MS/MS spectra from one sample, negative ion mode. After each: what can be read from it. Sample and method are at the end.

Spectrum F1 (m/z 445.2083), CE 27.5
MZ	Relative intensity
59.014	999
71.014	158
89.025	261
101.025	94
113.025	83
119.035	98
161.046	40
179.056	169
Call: Ion C21H33O10-, likely [M-H]- of C21H34O10; structure open. Likely class: Prenol lipids. Confidence 0.73.
Assigned peaks: 59.014: C2H3O2-; 71.014: C3H3O2-; 89.025: C3H5O3-; 101.025: C4H5O3-; 113.025: C5H5O3-; 119.035: C4H7O4-; 161.046: C6H9O5-; 179.056: C6H11O6-
Possible structures (probability): CC(C=CC1(O)C(C)(C)CC(OC2OC(CO)C(O)C(O)C2O)CC1(C)O)=CC(=O)O as [M-H]- (0.05); CC(=O)C=CC=C1C(C)(C)CC(OC2OC(CO)C(O)C(O)C2O)CC1(C)O as [M+HCOO]- (0.04); CC(=CCC(COC1OC(CO)C(O)C(O)C1O)C(C)C(=O)O)CC1CC(C)C(=O)O1 as [M-H]- (0.03); something else (0.88)

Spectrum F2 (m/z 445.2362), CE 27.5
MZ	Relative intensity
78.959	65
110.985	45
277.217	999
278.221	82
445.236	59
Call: Ion C22H38O7P-, likely [M-H]- of C22H39O7P; structure open. Confidence 0.98.
Assigned peaks: 78.959: O3P-; 110.985: CH4O4P-; 277.217: C18H29O2-; 445.236: C22H38O7P- (precursor)
Possible structures for C22H39O7P [M-H]- (probability): CCC=CCC=CCC=CCCCCCCCC(=O)OCC(O)COP(=O)(O)OC (in silico) (0.13); CCC=CCC=CCC=CCCCCCCCC(=O)OC(CO)COP(=O)(O)OC (in silico) (0.04); something else (0.83)

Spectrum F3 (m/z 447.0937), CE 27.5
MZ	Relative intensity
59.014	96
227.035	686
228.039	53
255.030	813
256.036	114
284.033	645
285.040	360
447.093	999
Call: Putatively Kaempferol-3-O-glucoside (C21H20O11, [M-H]-): O=c1c(OC2OC(CO)C(O)C(O)C2O)c(-c2ccc(O)cc2)oc2cc(O)cc(O)c12 Stereochemistry is not determined.
Assigned peaks: 227.035: C13H7O4-; 284.033: C15H8O6-•; 285.040: C15H9O6-; 447.093: C21H19O11- (precursor)

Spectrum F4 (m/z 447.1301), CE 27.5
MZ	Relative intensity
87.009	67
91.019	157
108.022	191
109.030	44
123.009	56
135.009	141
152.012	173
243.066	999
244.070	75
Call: Ion C22H23O10-, likely [M-H]- of C22H24O10; structure open. Confidence 0.98.
Assigned peaks: 87.009: C3H3O3-; 108.022: C6H4O2-•; 109.030: C6H5O2-; 152.012: C7H4O4-•; 243.066: C14H11O4-

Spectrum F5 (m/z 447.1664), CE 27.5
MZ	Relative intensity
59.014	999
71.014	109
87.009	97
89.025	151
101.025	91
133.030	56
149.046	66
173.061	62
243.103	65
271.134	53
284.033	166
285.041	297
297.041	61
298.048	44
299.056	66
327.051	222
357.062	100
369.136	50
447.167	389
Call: Ion C23H27O9-, likely [M-H]- of C23H28O9; structure open. Confidence 0.75.
Assigned peaks: 59.014: C2H3O2-; 71.014: C3H3O2-; 87.009: C3H3O3-; 89.025: C3H5O3-; 101.025: C4H5O3-; 133.030: C8H5O2-; 149.046: C5H9O5-; 173.061: C11H9O2-; 243.103: C15H15O3-; 271.134: C17H19O3-; 284.033: C15H8O6-•; 285.041: C15H9O6-; 299.056: C16H11O6-; 369.136: C21H21O6-; 447.167: C23H27O9- (precursor)

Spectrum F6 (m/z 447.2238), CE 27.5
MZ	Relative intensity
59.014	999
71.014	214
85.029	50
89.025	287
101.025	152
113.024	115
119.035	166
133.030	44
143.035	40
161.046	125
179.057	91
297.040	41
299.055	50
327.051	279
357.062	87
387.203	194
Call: Ion formula C21H35O10-; adduct and structure open. Confidence 1.00.
Assigned peaks: 59.014: C2H3O2-; 71.014: C3H3O2-; 85.029: C4H5O2-; 89.025: C3H5O3-; 101.025: C4H5O3-; 113.024: C5H5O3-; 119.035: C4H7O4-; 133.030: C8H5O2-; 143.035: C6H7O4-; 161.046: C6H9O5-; 179.057: C6H11O6-; 387.203: C19H31O8-

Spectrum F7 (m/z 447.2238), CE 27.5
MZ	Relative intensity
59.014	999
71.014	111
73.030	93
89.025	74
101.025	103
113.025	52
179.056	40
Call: Ion formula C21H35O10-; adduct and structure open. Likely class: Prenol lipids. Confidence 1.00.
Assigned peaks: 59.014: C2H3O2-; 71.014: C3H3O2-; 73.030: C3H5O2-; 89.025: C3H5O3-; 101.025: C4H5O3-; 113.025: C5H5O3-; 179.056: C6H11O6-

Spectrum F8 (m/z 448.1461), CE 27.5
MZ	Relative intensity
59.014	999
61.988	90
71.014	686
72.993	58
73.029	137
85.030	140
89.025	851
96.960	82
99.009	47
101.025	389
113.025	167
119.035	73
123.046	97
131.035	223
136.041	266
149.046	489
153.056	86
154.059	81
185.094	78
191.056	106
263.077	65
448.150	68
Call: Level 3: related to the [M-H]- ion of Thalictricoside, O=[N+]([O-])CCc1ccc(OC2OC(COC3OCC(O)C(O)C3O)C(O)C(O)C2O)cc1, with -C (-12.0000 Da). Formula C18H27NO12, [M-H]-. The formula is firmer than the structure.
Assigned peaks: 59.014: C2H3O2-; 71.014: C3H3O2-; 72.993: C2HO3-; 73.029: C3H5O2-; 85.030: C4H5O2-; 89.025: C3H5O3-; 99.009: C4H3O3-; 101.025: C4H5O3-; 113.025: C5H5O3-; 119.035: C4H7O4-; 131.035: C5H7O4-; 149.046: C5H9O5-; 153.056: C8H9O3-; 191.056: C7H11O6-; 448.150: C18H26NO12- (precursor)

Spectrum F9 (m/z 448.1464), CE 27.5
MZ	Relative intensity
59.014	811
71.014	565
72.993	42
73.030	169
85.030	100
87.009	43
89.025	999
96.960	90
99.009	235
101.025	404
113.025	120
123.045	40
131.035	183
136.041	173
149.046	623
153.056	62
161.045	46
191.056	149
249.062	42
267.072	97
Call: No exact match. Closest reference: Thalictricoside, O=[N+]([O-])CCc1ccc(OC2OC(COC3OCC(O)C(O)C3O)C(O)C(O)C2O)cc1 ([M-H]- 460.1460), shifted by -12.0000 (-C). That gives C18H27NO12 ([M-H]-). The scaffold is a hypothesis.
Assigned peaks: 59.014: C2H3O2-; 71.014: C3H3O2-; 72.993: C2HO3-; 73.030: C3H5O2-; 85.030: C4H5O2-; 87.009: C3H3O3-; 89.025: C3H5O3-; 99.009: C4H3O3-; 101.025: C4H5O3-; 113.025: C5H5O3-; 131.035: C5H7O4-; 149.046: C5H9O5-; 153.056: C8H9O3-; 161.045: C6H9O5-; 191.056: C7H11O6-

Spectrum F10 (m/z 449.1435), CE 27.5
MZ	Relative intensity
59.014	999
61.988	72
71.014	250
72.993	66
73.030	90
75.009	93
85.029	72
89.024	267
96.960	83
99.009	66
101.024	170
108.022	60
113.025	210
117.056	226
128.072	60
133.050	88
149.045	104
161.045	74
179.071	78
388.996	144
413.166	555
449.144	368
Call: Ion C16H30ClO12-, likely [M+Cl]- of C16H30O12; structure open. Confidence 0.93.
Assigned peaks: 59.014: C2H3O2-; 71.014: C3H3O2-; 72.993: C2HO3-; 73.030: C3H5O2-; 75.009: C2H3O3-; 85.029: C4H5O2-; 89.024: C3H5O3-; 99.009: C4H3O3-; 101.024: C4H5O3-; 113.025: C5H5O3-; 117.056: C5H9O3-; 133.050: C5H9O4-; 149.045: C5H9O5-; 161.045: C6H9O5-; 179.071: C10H11O3-; 413.166: C16H29O12-; 449.144: C16H30ClO12- (precursor)

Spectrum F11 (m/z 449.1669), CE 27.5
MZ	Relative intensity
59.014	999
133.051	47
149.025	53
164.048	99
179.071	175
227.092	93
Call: Tentative composition C19H29O12-. Confidence 0.86.
Assigned peaks: 59.014: C2H3O2-; 133.051: C5H9O4-; 149.025: C8H5O3-; 179.071: C10H11O3-; 227.092: C11H15O5-

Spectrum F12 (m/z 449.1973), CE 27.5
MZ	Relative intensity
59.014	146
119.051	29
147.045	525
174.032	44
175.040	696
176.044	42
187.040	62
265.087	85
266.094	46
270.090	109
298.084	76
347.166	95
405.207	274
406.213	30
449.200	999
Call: Ion C27H29O6-, likely [M-H]- of C27H30O6; structure open. Confidence 0.97.
Assigned peaks: 59.014: C2H3O2-; 119.051: C8H7O-; 147.045: C9H7O2-; 175.040: C10H7O3-; 187.040: C11H7O3-; 265.087: C17H13O3-; 270.090: C16H14O4-•; 298.084: C17H14O5-•; 347.166: C23H23O3-; 405.207: C26H29O4-; 449.200: C27H29O6- (precursor)

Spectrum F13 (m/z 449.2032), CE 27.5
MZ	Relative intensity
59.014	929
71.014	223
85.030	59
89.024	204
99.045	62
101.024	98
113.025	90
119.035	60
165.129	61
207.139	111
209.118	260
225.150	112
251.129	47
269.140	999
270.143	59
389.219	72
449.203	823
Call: Ion C20H33O11-, likely [M-H]- of C20H34O11; structure open. Confidence 0.99.
Assigned peaks: 59.014: C2H3O2-; 71.014: C3H3O2-; 85.030: C4H5O2-; 89.024: C3H5O3-; 99.045: C5H7O2-; 101.024: C4H5O3-; 113.025: C5H5O3-; 119.035: C4H7O4-; 165.129: C11H17O-; 207.139: C13H19O2-; 209.118: C12H17O3-; 225.150: C13H21O3-; 251.129: C14H19O4-; 269.140: C14H21O5-; 449.203: C20H33O11- (precursor)
Possible structures for C20H34O11 [M-H]- (probability): CC(CC=CCC(C)C(CC(=O)O)OC1OC(CO)C(O)C(O)C1O)C(O)CC(=O)O (0.24); something else (0.76)

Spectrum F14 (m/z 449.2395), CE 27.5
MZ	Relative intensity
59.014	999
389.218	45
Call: Ion formula C21H37O10-; adduct and structure open. Confidence 1.00.
Assigned peaks: 59.014: C2H3O2-; 389.218: C19H33O8-
Possible structures for C19H34O8 [M+CH3COO]- (probability): 7-Megastigmene-3,6,9-triol 9-glucoside, CC(C=CC1(O)C(C)CC(O)CC1(C)C)OC1OC(CO)C(O)C(O)C1O (0.09); Rehmaionoside B, CC(O)C=CC1(O)C(C)(C)CCCC1(C)OC1OC(CO)C(O)C(O)C1O (0.04); something else (0.87)

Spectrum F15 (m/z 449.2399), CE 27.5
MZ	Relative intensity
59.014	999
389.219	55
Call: Ion formula C21H37O10-; adduct and structure open. Confidence 1.00.
Assigned peaks: 59.014: C2H3O2-; 389.219: C19H33O8-

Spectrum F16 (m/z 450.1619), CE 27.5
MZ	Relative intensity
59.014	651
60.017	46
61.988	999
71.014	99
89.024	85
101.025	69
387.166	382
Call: Level 4: C18H28NO12-.
Assigned peaks: 59.014: C2H3O2-; 71.014: C3H3O2-; 89.024: C3H5O3-; 101.025: C4H5O3-

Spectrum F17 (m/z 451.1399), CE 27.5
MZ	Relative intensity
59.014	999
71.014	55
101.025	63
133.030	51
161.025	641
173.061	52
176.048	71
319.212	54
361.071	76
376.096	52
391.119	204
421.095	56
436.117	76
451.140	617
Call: Tentative composition C25H23O8-. Confidence 0.90.
Assigned peaks: 59.014: C2H3O2-; 71.014: C3H3O2-; 101.025: C4H5O3-; 133.030: C8H5O2-; 161.025: C9H5O3-; 173.061: C11H9O2-; 391.119: C23H19O6-; 451.140: C25H23O8- (precursor)

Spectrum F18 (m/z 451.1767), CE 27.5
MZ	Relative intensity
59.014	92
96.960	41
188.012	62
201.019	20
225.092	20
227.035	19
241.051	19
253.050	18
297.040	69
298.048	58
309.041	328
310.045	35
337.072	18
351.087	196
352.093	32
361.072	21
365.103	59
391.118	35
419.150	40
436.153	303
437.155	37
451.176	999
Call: Ion C26H27O7-, likely [M-H]- of C26H28O7; structure open. Confidence 0.97.
Assigned peaks: 59.014: C2H3O2-; 225.092: C15H13O2-; 227.035: C13H7O4-; 241.051: C14H9O4-; 253.050: C15H9O4-; 297.040: C16H9O6-; 298.048: C16H10O6-•; 309.041: C17H9O6-; 337.072: C19H13O6-; 351.087: C20H15O6-; 365.103: C21H17O6-; 391.118: C23H19O6-; 419.150: C25H23O6-; 436.153: C25H24O7-•; 451.176: C26H27O7- (precursor)

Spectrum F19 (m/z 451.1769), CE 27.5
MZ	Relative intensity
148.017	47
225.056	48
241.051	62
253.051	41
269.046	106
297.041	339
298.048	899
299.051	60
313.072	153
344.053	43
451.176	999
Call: Ion C26H27O7-, likely [M-H]- of C26H28O7; structure open. Confidence 0.99.
Assigned peaks: 225.056: C14H9O3-; 241.051: C14H9O4-; 253.051: C15H9O4-; 269.046: C15H9O5-; 297.041: C16H9O6-; 298.048: C16H10O6-•; 313.072: C17H13O6-; 451.176: C26H27O7- (precursor)

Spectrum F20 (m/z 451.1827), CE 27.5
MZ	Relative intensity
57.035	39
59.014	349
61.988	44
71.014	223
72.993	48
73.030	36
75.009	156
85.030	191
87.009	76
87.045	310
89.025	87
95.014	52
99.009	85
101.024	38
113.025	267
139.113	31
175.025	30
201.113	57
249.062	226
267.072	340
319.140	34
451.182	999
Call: Ion formula C19H31O12-; adduct and structure open. Confidence 1.00.
Assigned peaks: 57.035: C3H5O-; 59.014: C2H3O2-; 71.014: C3H3O2-; 72.993: C2HO3-; 73.030: C3H5O2-; 75.009: C2H3O3-; 85.030: C4H5O2-; 87.009: C3H3O3-; 87.045: C4H7O2-; 89.025: C3H5O3-; 95.014: C5H3O2-; 99.009: C4H3O3-; 101.024: C4H5O3-; 113.025: C5H5O3-; 139.113: C9H15O-; 175.025: C6H7O6-; 201.113: C10H17O4-; 249.062: C9H13O8-; 267.072: C9H15O9-; 319.140: C14H23O8-; 451.182: C19H31O12- (precursor)

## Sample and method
Source given for the study: Amorpha fruticosa
Acquired on: Q Exactive
Title: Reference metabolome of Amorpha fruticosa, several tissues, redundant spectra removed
